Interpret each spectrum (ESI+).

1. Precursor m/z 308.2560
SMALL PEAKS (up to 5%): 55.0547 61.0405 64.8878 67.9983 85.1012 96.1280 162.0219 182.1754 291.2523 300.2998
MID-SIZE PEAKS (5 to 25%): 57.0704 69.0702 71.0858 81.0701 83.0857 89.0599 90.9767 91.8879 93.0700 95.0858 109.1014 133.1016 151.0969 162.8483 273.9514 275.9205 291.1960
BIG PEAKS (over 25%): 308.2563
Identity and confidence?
C17H35NNaO2+; most likely C17H35NO2 as [M+Na]+. No structure assigned. Another ion of the same compound would help confirm this. Estimated probability 0.91. Observed at 5.5 min.
Fragment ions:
- 55.0547 C4H7+
- 57.0704 C4H9+
- 69.0702 C5H9+
- 71.0858 C5H11+
- 81.0701 C6H9+
- 83.0857 C6H11+
- 85.1012 C6H13+
- 93.0700 C7H9+
- 95.0858 C7H11+
- 109.1014 C8H13+
- 133.1016 C10H13+
- 308.2563 C17H35NNaO2+ precursor

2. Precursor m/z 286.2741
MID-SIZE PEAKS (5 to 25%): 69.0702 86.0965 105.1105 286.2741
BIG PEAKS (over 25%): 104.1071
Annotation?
Level 3: related to the [M+H]+ ion of Lauric isopropanolamide, CCCCCCCCCCCC(=O)NCC(C)O, with +C2H4 (+28.0313 Da). That gives C17H35NO2 ([M+H]+). Likely change: C2H4 more (chain two carbons longer, or two methyls). Treat the relationship as a lead only. Observed at 5.5 min.
Fragment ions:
- 69.0702 C5H9+
- 86.0965 C5H12N+
- 104.1071 C5H14NO+
- 286.2741 C17H36NO2+ precursor

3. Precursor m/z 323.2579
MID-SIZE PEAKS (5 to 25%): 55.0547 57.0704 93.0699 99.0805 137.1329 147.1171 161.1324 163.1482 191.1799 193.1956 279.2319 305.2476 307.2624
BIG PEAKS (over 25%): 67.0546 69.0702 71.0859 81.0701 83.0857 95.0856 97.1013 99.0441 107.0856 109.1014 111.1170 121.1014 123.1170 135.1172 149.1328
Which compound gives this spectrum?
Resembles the [M+H-H2O]+ spectrum of FA 18:2;O (m/z 279.2319); the precursor differs by +C2H4O. Ion formula C20H35O3+. The scaffold is a hypothesis. Observed at 5.8 min.
Fragment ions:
- 55.0547 C4H7+
- 57.0704 C4H9+
- 67.0546 C5H7+
- 69.0702 C5H9+
- 71.0859 C5H11+
- 81.0701 C6H9+
- 83.0857 C6H11+
- 93.0699 C7H9+
- 95.0856 C7H11+
- 97.1013 C7H13+
- 99.0441 C5H7O2+
- 99.0805 C6H11O+
- 107.0856 C8H11+
- 109.1014 C8H13+
- 111.1170 C8H15+
- 121.1014 C9H13+
- 123.1170 C9H15+
- 135.1172 C10H15+
- 137.1329 C10H17+
- 147.1171 C11H15+
- 149.1328 C11H17+
- 161.1324 C12H17+
- 163.1482 C12H19+
- 279.2319 C18H31O2+
- 305.2476 C20H33O2+

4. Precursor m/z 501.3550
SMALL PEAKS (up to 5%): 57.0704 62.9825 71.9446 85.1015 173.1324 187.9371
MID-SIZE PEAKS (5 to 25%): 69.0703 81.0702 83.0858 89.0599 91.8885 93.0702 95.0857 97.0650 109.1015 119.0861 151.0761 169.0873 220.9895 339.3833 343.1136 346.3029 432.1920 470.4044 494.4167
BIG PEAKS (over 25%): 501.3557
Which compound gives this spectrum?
C29H50NaO5+; most likely C29H50O5 as [M+Na]+. No structure assigned. Likely class: Prenol lipids. Another ion of the same compound would help confirm this. Estimated probability 0.92. Observed at 5.7 min.
Fragment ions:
- 57.0704 C4H9+
- 69.0703 C5H9+
- 81.0702 C6H9+
- 83.0858 C6H11+
- 85.1015 C6H13+
- 93.0702 C7H9+
- 95.0857 C7H11+
- 97.0650 C6H9O+
- 109.1015 C8H13+
- 119.0861 C9H11+
- 151.0761 C9H11O2+
- 173.1324 C13H17+
- 501.3557 C29H50NaO5+ precursor

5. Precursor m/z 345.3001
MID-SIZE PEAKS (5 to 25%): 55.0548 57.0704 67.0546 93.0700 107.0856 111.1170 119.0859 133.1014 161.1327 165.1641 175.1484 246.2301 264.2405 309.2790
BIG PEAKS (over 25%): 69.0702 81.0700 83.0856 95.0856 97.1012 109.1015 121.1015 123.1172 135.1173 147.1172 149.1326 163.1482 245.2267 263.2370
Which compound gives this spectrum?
C20H41O4+; most likely C20H40O4 as [M+H]+. No structure assigned. Likely class: Fatty Acyls. Estimated probability 0.99. Observed at 5.6 min.
Fragment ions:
- 55.0548 C4H7+
- 57.0704 C4H9+
- 67.0546 C5H7+
- 69.0702 C5H9+
- 81.0700 C6H9+
- 83.0856 C6H11+
- 93.0700 C7H9+
- 95.0856 C7H11+
- 97.1012 C7H13+
- 107.0856 C8H11+
- 109.1015 C8H13+
- 111.1170 C8H15+
- 119.0859 C9H11+
- 121.1015 C9H13+
- 123.1172 C9H15+
- 133.1014 C10H13+
- 135.1173 C10H15+
- 147.1172 C11H15+
- 149.1326 C11H17+
- 161.1327 C12H17+
- 163.1482 C12H19+
- 165.1641 C12H21+
- 175.1484 C13H19+
- 245.2267 C18H29+
- 263.2370 C18H31O+
- 309.2790 C20H37O2+
Candidates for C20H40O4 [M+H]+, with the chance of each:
- ethyl 10,18-dihydroxyoctadecanoate, CCOC(=O)CCCCCCCCC(O)CCCCCCCCO, p=0.09
- ethyl 9,18-dihydroxyoctadecanoate, CCOC(=O)CCCCCCCC(O)CCCCCCCCCO, p=0.07
- something else, p=0.84

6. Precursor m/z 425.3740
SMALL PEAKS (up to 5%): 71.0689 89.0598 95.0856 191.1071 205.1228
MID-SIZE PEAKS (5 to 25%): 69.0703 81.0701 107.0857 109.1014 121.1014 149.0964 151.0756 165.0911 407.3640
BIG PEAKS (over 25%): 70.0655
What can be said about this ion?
Best ion formula, uncertain: C25H49N2O3+. Estimated probability 0.53. Observed at 6.5 min.
Fragment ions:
- 69.0703 C5H9+
- 70.0655 C4H8N+
- 81.0701 C6H9+
- 95.0856 C7H11+
- 107.0857 C8H11+
- 109.1014 C8H13+
- 121.1014 C9H13+
- 149.0964 C10H13O+
- 151.0756 C9H11O2+
- 165.0911 C10H13O2+
- 191.1071 C12H15O2+
- 205.1228 C13H17O2+
- 407.3640 C25H47N2O2+

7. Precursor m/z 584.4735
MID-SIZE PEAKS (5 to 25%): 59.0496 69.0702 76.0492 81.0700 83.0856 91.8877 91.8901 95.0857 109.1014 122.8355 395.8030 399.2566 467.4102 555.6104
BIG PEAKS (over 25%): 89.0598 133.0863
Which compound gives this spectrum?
C30H66NO9+; most likely C30H62O9 as [M+NH4]+. No structure assigned. Likely class: Organooxygen compounds. Estimated probability 0.95. Observed at 6.6 min.
Fragment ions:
- 59.0496 C3H7O+
- 69.0702 C5H9+
- 81.0700 C6H9+
- 83.0856 C6H11+
- 89.0598 C4H9O2+
- 95.0857 C7H11+
- 109.1014 C8H13+
- 133.0863 C6H13O3+
- 467.4102 C29H55O4+
Candidates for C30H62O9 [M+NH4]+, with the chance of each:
- CCCCCCCCCCCCCCOCCOCCOCCOCCOCCOCCOCCOCCO, p=0.44
- CCCCCCCCOCCOCCOCCOCCOCCOCCOCCOCCOCCCCCC, p=0.13
- CCCCCCCOCCOCCOCCOCCOCCOCCOCCOCCOCCCCCCC, p=0.05
- CCCCCCCCOCCOCCOCCOCCOCCOCCOCCOOCCCCCCCC, p=0.04
- something else, p=0.34

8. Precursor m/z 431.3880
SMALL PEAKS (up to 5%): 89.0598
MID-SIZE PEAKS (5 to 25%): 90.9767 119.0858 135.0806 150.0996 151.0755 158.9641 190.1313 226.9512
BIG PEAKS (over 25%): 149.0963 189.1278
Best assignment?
The ion is C29H51O2+. Estimated probability 0.96. Observed at 6.7 min.
Fragment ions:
- 119.0858 C9H11+
- 135.0806 C9H11O+
- 149.0963 C10H13O+
- 151.0755 C9H11O2+
- 189.1278 C13H17O+

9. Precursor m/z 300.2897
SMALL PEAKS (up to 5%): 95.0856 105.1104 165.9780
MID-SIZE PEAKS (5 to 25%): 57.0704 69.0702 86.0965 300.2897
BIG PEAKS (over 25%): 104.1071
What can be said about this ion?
C18H38NO2+; most likely C18H37NO2 as [M+H]+. No structure assigned. Estimated probability 0.95. Observed at 5.8 min.
Fragment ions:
- 57.0704 C4H9+
- 69.0702 C5H9+
- 86.0965 C5H12N+
- 95.0856 C7H11+
- 104.1071 C5H14NO+
- 300.2897 C18H38NO2+ precursor

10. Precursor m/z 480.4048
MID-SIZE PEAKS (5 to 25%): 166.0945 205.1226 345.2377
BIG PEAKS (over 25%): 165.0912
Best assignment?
C29H54NO4+; most likely C29H50O4 as [M+NH4]+. No structure assigned. Likely class: Prenol lipids. Estimated probability 0.97. Observed at 6.0 min.
Fragment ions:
- 165.0912 C10H13O2+
- 205.1226 C13H17O2+
Candidates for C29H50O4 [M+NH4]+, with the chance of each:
- Cc1c(C)c2c(c(C)c1O)CCC(C)(CCCC(C)CCCC(C)(O)CCCC(C)(C)O)O2, p=0.30
- Cc1c(C)c2c(c(C)c1O)CCC(C)(CCCC(C)CC(O)CC(C)CCCC(C)(C)O)O2, p=0.05
- something else, p=0.65

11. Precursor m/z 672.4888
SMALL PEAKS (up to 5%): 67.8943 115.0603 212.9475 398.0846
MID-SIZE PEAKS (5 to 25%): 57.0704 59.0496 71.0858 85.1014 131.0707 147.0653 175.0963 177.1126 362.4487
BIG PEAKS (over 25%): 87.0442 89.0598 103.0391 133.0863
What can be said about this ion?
C33H70NO12+; most likely C33H66O12 as [M+NH4]+. No structure assigned. Estimated probability 0.98. Observed at 6.2 min.
Fragment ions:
- 57.0704 C4H9+
- 59.0496 C3H7O+
- 71.0858 C5H11+
- 85.1014 C6H13+
- 87.0442 C4H7O2+
- 89.0598 C4H9O2+
- 103.0391 C4H7O3+
- 131.0707 C6H11O3+
- 133.0863 C6H13O3+
- 147.0653 C6H11O4+
- 175.0963 C8H15O4+
- 177.1126 C8H17O4+

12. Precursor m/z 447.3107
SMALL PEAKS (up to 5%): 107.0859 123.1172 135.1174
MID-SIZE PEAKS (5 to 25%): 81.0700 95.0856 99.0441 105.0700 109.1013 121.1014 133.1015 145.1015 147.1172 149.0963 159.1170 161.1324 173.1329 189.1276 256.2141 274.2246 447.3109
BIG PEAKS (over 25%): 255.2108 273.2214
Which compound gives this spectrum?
The ion is C27H43O5+. Estimated probability 1.00. Observed at 5.6 min.
Fragment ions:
- 81.0700 C6H9+
- 95.0856 C7H11+
- 99.0441 C5H7O2+
- 105.0700 C8H9+
- 107.0859 C8H11+
- 109.1013 C8H13+
- 121.1014 C9H13+
- 123.1172 C9H15+
- 133.1015 C10H13+
- 135.1174 C10H15+
- 145.1015 C11H13+
- 147.1172 C11H15+
- 149.0963 C10H13O+
- 159.1170 C12H15+
- 161.1324 C12H17+
- 173.1329 C13H17+
- 189.1276 C13H17O+
- 255.2108 C19H27+
- 273.2214 C19H29O+
- 447.3109 C27H43O5+ precursor

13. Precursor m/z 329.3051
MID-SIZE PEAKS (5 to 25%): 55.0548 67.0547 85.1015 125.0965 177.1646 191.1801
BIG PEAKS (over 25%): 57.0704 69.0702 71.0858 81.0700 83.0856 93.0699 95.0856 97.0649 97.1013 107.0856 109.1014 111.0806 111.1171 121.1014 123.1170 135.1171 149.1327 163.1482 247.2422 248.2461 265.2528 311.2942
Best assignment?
C20H41O3+; most likely C20H40O3 as [M+H]+. No structure assigned. Likely class: Fatty Acyls. Estimated probability 0.99. Observed at 7.0 min.
Fragment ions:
- 55.0548 C4H7+
- 57.0704 C4H9+
- 67.0547 C5H7+
- 69.0702 C5H9+
- 71.0858 C5H11+
- 81.0700 C6H9+
- 83.0856 C6H11+
- 85.1015 C6H13+
- 93.0699 C7H9+
- 95.0856 C7H11+
- 97.0649 C6H9O+
- 97.1013 C7H13+
- 107.0856 C8H11+
- 109.1014 C8H13+
- 111.0806 C7H11O+
- 111.1171 C8H15+
- 121.1014 C9H13+
- 123.1170 C9H15+
- 125.0965 C8H13O+
- 135.1171 C10H15+
- 149.1327 C11H17+
- 163.1482 C12H19+
- 177.1646 C13H21+
- 247.2422 C18H31+
- 265.2528 C18H33O+
- 311.2942 C20H39O2+
Candidates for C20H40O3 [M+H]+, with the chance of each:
- ethyl 12-hydroxyoctadecanoate, CCCCCCC(O)CCCCCCCCCCC(=O)OCC, p=0.06
- ethyl 10-hydroxyoctadecanoate, CCCCCCCCC(O)CCCCCCCCC(=O)OCC, p=0.06
- ethyl 9-hydroxyoctadecanoate, CCCCCCCCCC(O)CCCCCCCC(=O)OCC, p=0.04
- ethyl 7-hydroxyoctadecanoate, CCCCCCCCCCCC(O)CCCCCC(=O)OCC, p=0.03
- something else, p=0.81

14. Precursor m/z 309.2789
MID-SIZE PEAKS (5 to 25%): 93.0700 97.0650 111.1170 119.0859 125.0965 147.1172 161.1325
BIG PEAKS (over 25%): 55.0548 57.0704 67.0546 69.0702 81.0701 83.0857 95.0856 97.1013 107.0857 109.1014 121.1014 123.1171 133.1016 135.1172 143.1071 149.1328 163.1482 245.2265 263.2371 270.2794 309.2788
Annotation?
The ion is C20H37O2+. Likely class: Fatty Acyls. Estimated probability 1.00. Observed at 6.7 min.
Fragment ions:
- 55.0548 C4H7+
- 57.0704 C4H9+
- 67.0546 C5H7+
- 69.0702 C5H9+
- 81.0701 C6H9+
- 83.0857 C6H11+
- 93.0700 C7H9+
- 95.0856 C7H11+
- 97.0650 C6H9O+
- 97.1013 C7H13+
- 107.0857 C8H11+
- 109.1014 C8H13+
- 111.1170 C8H15+
- 119.0859 C9H11+
- 121.1014 C9H13+
- 123.1171 C9H15+
- 125.0965 C8H13O+
- 133.1016 C10H13+
- 135.1172 C10H15+
- 143.1071 C8H15O2+
- 147.1172 C11H15+
- 149.1328 C11H17+
- 161.1325 C12H17+
- 163.1482 C12H19+
- 245.2265 C18H29+
- 263.2371 C18H31O+
- 309.2788 C20H37O2+ precursor

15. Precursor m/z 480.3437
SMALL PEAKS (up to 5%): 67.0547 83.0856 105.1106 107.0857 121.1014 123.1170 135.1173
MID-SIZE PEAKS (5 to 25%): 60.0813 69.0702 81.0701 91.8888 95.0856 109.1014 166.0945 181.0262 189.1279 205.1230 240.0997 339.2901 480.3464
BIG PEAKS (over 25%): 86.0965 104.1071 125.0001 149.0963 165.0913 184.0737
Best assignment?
C24H51NO6P+; most likely C24H50NO6P as [M+H]+. No structure assigned. Likely class: Glycerophospholipids. Estimated probability 0.96. Observed at 5.4 min.
Fragment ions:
- 60.0813 C3H10N+
- 67.0547 C5H7+
- 69.0702 C5H9+
- 81.0701 C6H9+
- 83.0856 C6H11+
- 86.0965 C5H12N+
- 95.0856 C7H11+
- 104.1071 C5H14NO+
- 107.0857 C8H11+
- 109.1014 C8H13+
- 121.1014 C9H13+
- 123.1170 C9H15+
- 125.0001 C2H6O4P+
- 135.1173 C10H15+
- 149.0963 C10H13O+
- 165.0913 C10H13O2+
- 181.0262 C5H10O5P+
- 184.0737 C5H15NO4P+
- 189.1279 C13H17O+
- 205.1230 C13H17O2+
- 240.0997 C8H19NO5P+
- 339.2901 C21H39O3+
- 480.3464 C24H51NO6P+ precursor

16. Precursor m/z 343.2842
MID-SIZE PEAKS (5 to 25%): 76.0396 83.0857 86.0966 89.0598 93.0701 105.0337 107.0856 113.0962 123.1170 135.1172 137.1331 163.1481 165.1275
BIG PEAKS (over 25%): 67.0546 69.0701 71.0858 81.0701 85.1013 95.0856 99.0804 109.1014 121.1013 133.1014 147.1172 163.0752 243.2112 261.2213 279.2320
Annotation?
Level 4: C20H38O4 | [M+H]+. Observed at 5.8 min.
Fragment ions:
- 67.0546 C5H7+
- 69.0701 C5H9+
- 71.0858 C5H11+
- 81.0701 C6H9+
- 83.0857 C6H11+
- 85.1013 C6H13+
- 93.0701 C7H9+
- 95.0856 C7H11+
- 99.0804 C6H11O+
- 105.0337 C7H5O+
- 107.0856 C8H11+
- 109.1014 C8H13+
- 113.0962 C7H13O+
- 121.1013 C9H13+
- 123.1170 C9H15+
- 133.1014 C10H13+
- 135.1172 C10H15+
- 137.1331 C10H17+
- 147.1172 C11H15+
- 163.1481 C12H19+
- 165.1275 C11H17O+
- 243.2112 C18H27+
- 261.2213 C18H29O+
- 279.2320 C18H31O2+

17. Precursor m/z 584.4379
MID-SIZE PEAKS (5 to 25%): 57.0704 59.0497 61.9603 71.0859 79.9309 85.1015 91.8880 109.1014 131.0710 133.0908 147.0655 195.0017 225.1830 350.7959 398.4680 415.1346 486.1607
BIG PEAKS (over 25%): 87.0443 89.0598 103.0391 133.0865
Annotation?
C29H62NO10+; most likely C29H58O10 as [M+NH4]+. No structure assigned. Likely class: Carboxylic acids and derivatives. Estimated probability 0.92. Observed at 6.2 min.
Fragment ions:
- 57.0704 C4H9+
- 59.0497 C3H7O+
- 71.0859 C5H11+
- 85.1015 C6H13+
- 87.0443 C4H7O2+
- 89.0598 C4H9O2+
- 103.0391 C4H7O3+
- 109.1014 C8H13+
- 131.0710 C6H11O3+
- 133.0865 C6H13O3+
- 147.0655 C6H11O4+
Candidates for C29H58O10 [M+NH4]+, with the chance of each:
- CCCCCCCCCCCCCOCCOCCOCCOCCOCCOCCOCCOCC(=O)O, p=0.50
- something else, p=0.50

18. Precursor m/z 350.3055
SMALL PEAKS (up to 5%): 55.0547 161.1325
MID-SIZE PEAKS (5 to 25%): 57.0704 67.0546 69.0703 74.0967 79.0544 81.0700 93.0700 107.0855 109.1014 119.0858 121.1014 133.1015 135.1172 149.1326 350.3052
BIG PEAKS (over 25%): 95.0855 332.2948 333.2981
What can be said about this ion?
The ion is C22H40NO2+. Estimated probability 1.00. Observed at 5.6 min.
Fragment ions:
- 55.0547 C4H7+
- 57.0704 C4H9+
- 67.0546 C5H7+
- 69.0703 C5H9+
- 74.0967 C4H12N+
- 79.0544 C6H7+
- 81.0700 C6H9+
- 93.0700 C7H9+
- 95.0855 C7H11+
- 107.0855 C8H11+
- 109.1014 C8H13+
- 119.0858 C9H11+
- 121.1014 C9H13+
- 133.1015 C10H13+
- 135.1172 C10H15+
- 149.1326 C11H17+
- 161.1325 C12H17+
- 332.2948 C22H38NO+
- 350.3052 C22H40NO2+ precursor

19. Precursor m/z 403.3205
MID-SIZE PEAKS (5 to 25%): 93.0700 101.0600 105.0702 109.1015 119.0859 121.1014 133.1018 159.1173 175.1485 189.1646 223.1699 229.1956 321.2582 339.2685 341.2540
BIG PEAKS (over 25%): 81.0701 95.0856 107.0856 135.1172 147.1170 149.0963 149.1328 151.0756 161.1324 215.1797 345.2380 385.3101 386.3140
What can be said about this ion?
The ion is C26H43O3+. Likely class: Steroids and steroid derivatives. Estimated probability 1.00. Observed at 6.0 min.
Fragment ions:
- 81.0701 C6H9+
- 93.0700 C7H9+
- 95.0856 C7H11+
- 101.0600 C5H9O2+
- 105.0702 C8H9+
- 107.0856 C8H11+
- 109.1015 C8H13+
- 119.0859 C9H11+
- 121.1014 C9H13+
- 133.1018 C10H13+
- 135.1172 C10H15+
- 147.1170 C11H15+
- 149.0963 C10H13O+
- 149.1328 C11H17+
- 151.0756 C9H11O2+
- 159.1173 C12H15+
- 161.1324 C12H17+
- 175.1485 C13H19+
- 189.1646 C14H21+
- 215.1797 C16H23+
- 223.1699 C14H23O2+
- 229.1956 C17H25+
- 321.2582 C24H33+
- 339.2685 C24H35O+
- 385.3101 C26H41O2+
